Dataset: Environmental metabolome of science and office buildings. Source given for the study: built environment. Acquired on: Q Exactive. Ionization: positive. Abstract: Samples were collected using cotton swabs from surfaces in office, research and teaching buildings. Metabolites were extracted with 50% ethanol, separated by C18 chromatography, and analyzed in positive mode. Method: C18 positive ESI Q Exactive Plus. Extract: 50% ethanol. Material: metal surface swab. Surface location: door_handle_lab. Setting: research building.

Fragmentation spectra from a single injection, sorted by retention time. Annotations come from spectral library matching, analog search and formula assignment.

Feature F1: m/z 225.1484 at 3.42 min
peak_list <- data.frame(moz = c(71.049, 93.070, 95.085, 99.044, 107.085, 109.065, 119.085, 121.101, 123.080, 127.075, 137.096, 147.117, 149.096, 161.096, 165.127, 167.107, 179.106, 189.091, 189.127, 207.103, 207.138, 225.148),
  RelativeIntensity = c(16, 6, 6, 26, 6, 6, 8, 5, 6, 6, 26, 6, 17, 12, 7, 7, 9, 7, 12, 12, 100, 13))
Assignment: C13H21O3+; most likely C13H20O3 as [M+H]+. No structure assigned.
Fragment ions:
- 71.049 = C4H7O+
- 93.070 = C7H9+
- 95.085 = C7H11+
- 99.044 = C5H7O2+
- 107.085 = C8H11+
- 109.065 = C7H9O+
- 119.085 = C9H11+
- 121.101 = C9H13+
- 123.080 = C8H11O+
- 127.075 = C7H11O2+
- 137.096 = C9H13O+
- 147.117 = C11H15+
- 149.096 = C10H13O+
- 161.096 = C11H13O+
- 165.127 = C11H17O+
- 167.107 = C10H15O2+
- 179.106 = C11H15O2+
- 189.127 = C13H17O+
- 207.138 = C13H19O2+
- 225.148 = C13H21O3+ precursor

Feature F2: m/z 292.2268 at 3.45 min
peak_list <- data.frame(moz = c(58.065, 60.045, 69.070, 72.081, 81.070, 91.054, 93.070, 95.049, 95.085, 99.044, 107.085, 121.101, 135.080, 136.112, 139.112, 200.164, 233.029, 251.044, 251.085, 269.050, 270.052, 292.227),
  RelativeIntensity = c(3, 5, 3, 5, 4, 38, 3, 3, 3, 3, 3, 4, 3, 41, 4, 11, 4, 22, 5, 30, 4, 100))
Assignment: Composition C18H30NO2+; not identified further.
Fragment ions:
- 58.065 = C3H8N+
- 60.045 = C2H6NO+
- 69.070 = C5H9+
- 72.081 = C4H10N+
- 81.070 = C6H9+
- 91.054 = C7H7+
- 93.070 = C7H9+
- 95.049 = C6H7O+
- 95.085 = C7H11+
- 99.044 = C5H7O2+
- 107.085 = C8H11+
- 121.101 = C9H13+
- 135.080 = C9H11O+
- 136.112 = C9H14N+
- 139.112 = C9H15O+
- 200.164 = C11H22NO2+
- 292.227 = C18H30NO2+ precursor

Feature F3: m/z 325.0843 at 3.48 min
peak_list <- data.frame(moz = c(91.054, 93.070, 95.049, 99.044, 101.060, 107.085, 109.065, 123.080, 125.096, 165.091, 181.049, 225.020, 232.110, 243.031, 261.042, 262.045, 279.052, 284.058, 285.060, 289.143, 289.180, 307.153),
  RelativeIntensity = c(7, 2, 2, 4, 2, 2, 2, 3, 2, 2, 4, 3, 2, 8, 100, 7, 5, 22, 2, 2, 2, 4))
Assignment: No confident match or formula.

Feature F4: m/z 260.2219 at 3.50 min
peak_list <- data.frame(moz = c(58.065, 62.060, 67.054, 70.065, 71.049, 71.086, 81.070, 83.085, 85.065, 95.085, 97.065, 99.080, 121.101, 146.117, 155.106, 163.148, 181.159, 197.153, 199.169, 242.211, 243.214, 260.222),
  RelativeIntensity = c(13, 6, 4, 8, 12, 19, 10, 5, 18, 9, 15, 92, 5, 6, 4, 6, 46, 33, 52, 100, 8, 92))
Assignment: C14H30NO3+; most likely C14H29NO3 as [M+H]+. No structure assigned.
Fragment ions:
- 58.065 = C3H8N+
- 62.060 = C2H8NO+
- 67.054 = C5H7+
- 70.065 = C4H8N+
- 71.049 = C4H7O+
- 71.086 = C5H11+
- 81.070 = C6H9+
- 83.085 = C6H11+
- 85.065 = C5H9O+
- 95.085 = C7H11+
- 97.065 = C6H9O+
- 99.080 = C6H11O+
- 121.101 = C9H13+
- 146.117 = C7H16NO2+
- 163.148 = C12H19+
- 181.159 = C12H21O+
- 197.153 = C12H21O2+
- 199.169 = C12H23O2+
- 242.211 = C14H28NO2+
- 260.222 = C14H30NO3+ precursor

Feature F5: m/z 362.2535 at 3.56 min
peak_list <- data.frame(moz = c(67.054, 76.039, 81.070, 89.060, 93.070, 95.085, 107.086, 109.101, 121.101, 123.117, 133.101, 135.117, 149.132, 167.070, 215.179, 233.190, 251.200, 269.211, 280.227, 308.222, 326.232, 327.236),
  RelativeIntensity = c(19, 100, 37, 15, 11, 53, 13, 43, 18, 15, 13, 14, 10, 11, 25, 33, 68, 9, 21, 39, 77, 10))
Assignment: C18H36NO6+; most likely C18H35NO6 as [M+H]+. No structure assigned. Likely class: Carboxylic acids and derivatives.
Structure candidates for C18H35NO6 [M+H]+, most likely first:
- O=C(O)CNC(=O)CCCCCCCC(O)C(O)CCCCCCO (in silico) (16%)
- other (84%)
Fragment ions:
- 67.054 = C5H7+
- 76.039 = C2H6NO2+
- 81.070 = C6H9+
- 89.060 = C4H9O2+
- 93.070 = C7H9+
- 95.085 = C7H11+
- 107.086 = C8H11+
- 109.101 = C8H13+
- 121.101 = C9H13+
- 123.117 = C9H15+
- 133.101 = C10H13+
- 135.117 = C10H15+
- 149.132 = C11H17+
- 167.070 = C9H11O3+
- 215.179 = C16H23+
- 233.190 = C16H25O+
- 251.200 = C16H27O2+
- 269.211 = C16H29O3+
- 280.227 = C17H30NO2+
- 308.222 = C18H30NO3+
- 326.232 = C18H32NO4+

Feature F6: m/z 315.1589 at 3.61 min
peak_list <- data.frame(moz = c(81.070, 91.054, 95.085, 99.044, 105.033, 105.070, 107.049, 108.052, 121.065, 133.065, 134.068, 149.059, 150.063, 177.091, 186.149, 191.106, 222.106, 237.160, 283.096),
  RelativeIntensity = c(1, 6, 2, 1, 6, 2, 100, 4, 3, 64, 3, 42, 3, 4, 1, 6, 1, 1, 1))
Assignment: C19H22O4, [M+H]+: Platyphyllonol or an isomer (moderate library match). O=C(CCc1ccc(O)cc1)CC(O)CCc1ccc(O)cc1 Could also be 1-(3,4-dihydroxyphenyl)-7-(4-hydroxyphenyl)heptan-3-one (O=C(CCCCc1ccc(O)cc1)CCc1ccc(O)c(O)c1).
Fragment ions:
- 105.070 = C8H9+
- 107.049 = C7H7O+
- 121.065 = C8H9O+
- 133.065 = C9H9O+

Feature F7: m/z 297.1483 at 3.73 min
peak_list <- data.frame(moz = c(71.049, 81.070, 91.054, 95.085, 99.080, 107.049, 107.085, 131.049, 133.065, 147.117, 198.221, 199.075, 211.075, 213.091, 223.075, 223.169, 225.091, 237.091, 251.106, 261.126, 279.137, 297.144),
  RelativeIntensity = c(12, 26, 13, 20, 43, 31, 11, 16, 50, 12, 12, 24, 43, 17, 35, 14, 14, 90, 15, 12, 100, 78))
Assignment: Unknown.

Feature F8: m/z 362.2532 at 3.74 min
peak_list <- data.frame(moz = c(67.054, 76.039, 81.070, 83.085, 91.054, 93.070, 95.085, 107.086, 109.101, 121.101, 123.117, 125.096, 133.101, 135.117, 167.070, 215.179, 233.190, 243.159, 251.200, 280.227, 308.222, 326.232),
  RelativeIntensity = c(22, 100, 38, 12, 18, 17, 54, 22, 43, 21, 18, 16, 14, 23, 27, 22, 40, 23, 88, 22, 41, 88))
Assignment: C18H36NO6+; most likely C18H35NO6 as [M+H]+. No structure assigned. Likely class: Carboxylic acids and derivatives.
Structure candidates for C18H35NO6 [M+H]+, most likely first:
- O=C(O)CNC(=O)CCCCCCCC(O)C(O)CCCCCCO (in silico) (16%)
- other (84%)
Fragment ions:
- 67.054 = C5H7+
- 76.039 = C2H6NO2+
- 81.070 = C6H9+
- 83.085 = C6H11+
- 91.054 = C7H7+
- 93.070 = C7H9+
- 95.085 = C7H11+
- 107.086 = C8H11+
- 109.101 = C8H13+
- 121.101 = C9H13+
- 123.117 = C9H15+
- 125.096 = C8H13O+
- 133.101 = C10H13+
- 135.117 = C10H15+
- 167.070 = C9H11O3+
- 215.179 = C16H23+
- 233.190 = C16H25O+
- 243.159 = C13H23O4+
- 251.200 = C16H27O2+
- 280.227 = C17H30NO2+
- 308.222 = C18H30NO3+
- 326.232 = C18H32NO4+

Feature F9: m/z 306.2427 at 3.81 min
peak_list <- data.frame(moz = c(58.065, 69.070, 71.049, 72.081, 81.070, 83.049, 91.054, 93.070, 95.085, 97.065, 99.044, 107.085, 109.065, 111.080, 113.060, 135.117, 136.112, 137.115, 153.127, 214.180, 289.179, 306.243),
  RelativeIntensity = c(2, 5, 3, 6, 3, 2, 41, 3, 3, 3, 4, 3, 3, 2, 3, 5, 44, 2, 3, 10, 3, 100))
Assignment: Composition C19H32NO2+; not identified further.
Fragment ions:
- 58.065 = C3H8N+
- 69.070 = C5H9+
- 71.049 = C4H7O+
- 72.081 = C4H10N+
- 81.070 = C6H9+
- 83.049 = C5H7O+
- 91.054 = C7H7+
- 93.070 = C7H9+
- 95.085 = C7H11+
- 97.065 = C6H9O+
- 99.044 = C5H7O2+
- 107.085 = C8H11+
- 109.065 = C7H9O+
- 111.080 = C7H11O+
- 113.060 = C6H9O2+
- 135.117 = C10H15+
- 136.112 = C9H14N+
- 153.127 = C10H17O+
- 214.180 = C12H24NO2+
- 306.243 = C19H32NO2+ precursor

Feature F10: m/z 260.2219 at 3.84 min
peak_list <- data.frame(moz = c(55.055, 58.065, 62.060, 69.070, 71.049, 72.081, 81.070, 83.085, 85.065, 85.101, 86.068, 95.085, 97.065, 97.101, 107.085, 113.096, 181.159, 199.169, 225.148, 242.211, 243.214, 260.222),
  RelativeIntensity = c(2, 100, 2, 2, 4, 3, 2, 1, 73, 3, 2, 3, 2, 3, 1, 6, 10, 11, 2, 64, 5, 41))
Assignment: Composition C14H30NO3+; not identified further.
Fragment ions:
- 58.065 = C3H8N+
- 71.049 = C4H7O+
- 85.065 = C5H9O+
- 113.096 = C7H13O+
- 181.159 = C12H21O+
- 199.169 = C12H23O2+
- 242.211 = C14H28NO2+
- 260.222 = C14H30NO3+ precursor

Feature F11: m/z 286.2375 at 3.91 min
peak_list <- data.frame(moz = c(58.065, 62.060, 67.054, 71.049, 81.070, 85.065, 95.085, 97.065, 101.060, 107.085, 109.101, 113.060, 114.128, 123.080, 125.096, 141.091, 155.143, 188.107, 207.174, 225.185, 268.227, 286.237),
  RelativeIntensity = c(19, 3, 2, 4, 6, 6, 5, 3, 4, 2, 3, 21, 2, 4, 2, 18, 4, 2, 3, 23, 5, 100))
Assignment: C16H32NO3+; most likely C16H31NO3 as [M+H]+. No structure assigned.
Fragment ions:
- 58.065 = C3H8N+
- 62.060 = C2H8NO+
- 67.054 = C5H7+
- 71.049 = C4H7O+
- 81.070 = C6H9+
- 85.065 = C5H9O+
- 95.085 = C7H11+
- 97.065 = C6H9O+
- 101.060 = C5H9O2+
- 107.085 = C8H11+
- 109.101 = C8H13+
- 113.060 = C6H9O2+
- 114.128 = C7H16N+
- 123.080 = C8H11O+
- 125.096 = C8H13O+
- 141.091 = C8H13O2+
- 155.143 = C10H19O+
- 207.174 = C14H23O+
- 225.185 = C14H25O2+
- 268.227 = C16H30NO2+
- 286.237 = C16H32NO3+ precursor

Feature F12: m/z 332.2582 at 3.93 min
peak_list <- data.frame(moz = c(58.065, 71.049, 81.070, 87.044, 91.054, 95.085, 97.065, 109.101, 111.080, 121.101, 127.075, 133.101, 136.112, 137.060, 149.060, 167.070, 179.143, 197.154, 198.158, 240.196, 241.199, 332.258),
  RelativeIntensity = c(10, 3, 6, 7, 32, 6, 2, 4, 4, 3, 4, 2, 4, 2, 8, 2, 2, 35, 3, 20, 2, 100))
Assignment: Tentative composition C21H34NO2+.
Fragment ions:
- 58.065 = C3H8N+
- 71.049 = C4H7O+
- 81.070 = C6H9+
- 87.044 = C4H7O2+
- 91.054 = C7H7+
- 95.085 = C7H11+
- 97.065 = C6H9O+
- 109.101 = C8H13+
- 111.080 = C7H11O+
- 121.101 = C9H13+
- 127.075 = C7H11O2+
- 133.101 = C10H13+
- 136.112 = C9H14N+
- 137.060 = C8H9O2+
- 149.060 = C9H9O2+
- 179.143 = C12H19O+
- 197.154 = C12H21O2+
- 240.196 = C14H26NO2+
- 332.258 = C21H34NO2+ precursor
